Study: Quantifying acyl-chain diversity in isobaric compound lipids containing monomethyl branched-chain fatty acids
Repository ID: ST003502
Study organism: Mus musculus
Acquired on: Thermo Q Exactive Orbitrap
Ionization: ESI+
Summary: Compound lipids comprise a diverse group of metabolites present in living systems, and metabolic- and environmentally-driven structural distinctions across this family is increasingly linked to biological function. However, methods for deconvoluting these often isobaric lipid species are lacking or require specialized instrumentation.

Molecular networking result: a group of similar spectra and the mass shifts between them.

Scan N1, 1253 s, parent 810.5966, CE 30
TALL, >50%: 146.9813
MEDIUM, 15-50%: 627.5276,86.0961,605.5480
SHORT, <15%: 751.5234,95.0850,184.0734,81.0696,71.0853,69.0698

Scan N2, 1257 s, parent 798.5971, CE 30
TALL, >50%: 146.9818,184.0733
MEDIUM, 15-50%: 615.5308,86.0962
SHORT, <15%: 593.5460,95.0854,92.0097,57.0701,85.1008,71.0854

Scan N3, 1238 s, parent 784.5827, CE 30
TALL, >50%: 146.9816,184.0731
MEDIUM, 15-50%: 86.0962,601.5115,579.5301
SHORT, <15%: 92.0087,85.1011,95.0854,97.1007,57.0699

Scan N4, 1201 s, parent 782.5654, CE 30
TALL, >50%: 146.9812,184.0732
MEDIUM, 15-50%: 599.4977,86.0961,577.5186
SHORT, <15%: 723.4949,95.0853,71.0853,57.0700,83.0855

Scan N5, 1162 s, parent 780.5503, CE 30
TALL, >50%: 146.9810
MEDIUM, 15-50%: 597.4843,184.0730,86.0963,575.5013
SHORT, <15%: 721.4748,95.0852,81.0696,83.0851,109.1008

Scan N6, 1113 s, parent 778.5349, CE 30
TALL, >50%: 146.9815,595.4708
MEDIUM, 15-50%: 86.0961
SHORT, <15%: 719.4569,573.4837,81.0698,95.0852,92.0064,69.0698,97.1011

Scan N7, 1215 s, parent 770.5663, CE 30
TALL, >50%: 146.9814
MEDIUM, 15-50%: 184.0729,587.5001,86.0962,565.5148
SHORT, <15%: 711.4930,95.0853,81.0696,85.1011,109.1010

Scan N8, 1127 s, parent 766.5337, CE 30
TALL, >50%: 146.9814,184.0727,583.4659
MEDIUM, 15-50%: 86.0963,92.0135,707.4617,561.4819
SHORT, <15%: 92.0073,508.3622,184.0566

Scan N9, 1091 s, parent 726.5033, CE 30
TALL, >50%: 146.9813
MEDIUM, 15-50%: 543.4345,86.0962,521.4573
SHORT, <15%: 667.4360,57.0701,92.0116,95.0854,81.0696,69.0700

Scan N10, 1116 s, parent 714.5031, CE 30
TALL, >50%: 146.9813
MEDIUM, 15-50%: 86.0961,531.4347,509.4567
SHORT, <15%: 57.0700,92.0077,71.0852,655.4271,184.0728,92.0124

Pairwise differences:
N1 - N4: 28.0312 (+C2H4)
N1 - N10: 96.0935 (+C7H12)
N1 - N9: 84.0933 (+C6H12)
N4 - N7: 11.9991 (+C)
N4 - N5: 2.0151 (+H2)
N3 - N4: 2.0173 (+H2)
N2 - N4: 16.0317 (+CH4)
N4 - N8: 16.0318 (+CH4)
N6 - N9: 52.0316 (+C4H4)

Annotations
N1: [M+Na]+ of PC 36:1, C44H86NO8P. This ion alone may not settle the call.
N4: [M+Na]+ of PC 34:1, C42H82NO8P.
N10: Likely formula C37H74NO8P ([M+Na]+, ion C37H74NNaO8P+). Likely class: Glycerophospholipids.
N9: [M+Na]+ of PC 30:1, C38H74NO8P. Estimated probability 0.96.
N7: Peaks explained: 587.5001 C36H68NaO4+, 146.9814 C2H5NaO4P+. Likely formula C41H82NO8P ([M+Na]+, ion C41H82NNaO8P+). Likely class: Glycerophospholipids. Estimated probability 0.91.
N5: Likely formula C42H80NO8P ([M+Na]+, ion C42H80NNaO8P+). Likely class: Glycerophospholipids.
N3: [M+Na]+ of C42H84NO8P. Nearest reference: PC 34:0; the fit is partial. Only the total of carbons and double bonds is known. Class: phosphatidylcholine.
N2: [M+Na]+ of PC 35:0, C43H86NO8P. This ion alone may not settle the call.
N8: Best ion formula, uncertain: C41H78NNaO8P+.
N6: Fragments: 595.4708 C39H63O4+, 146.9815 C2H5NaO4P+. Likely formula C42H78NO8P ([M+Na]+, ion C42H78NNaO8P+). Likely class: Glycerophospholipids. Estimated probability 0.91.
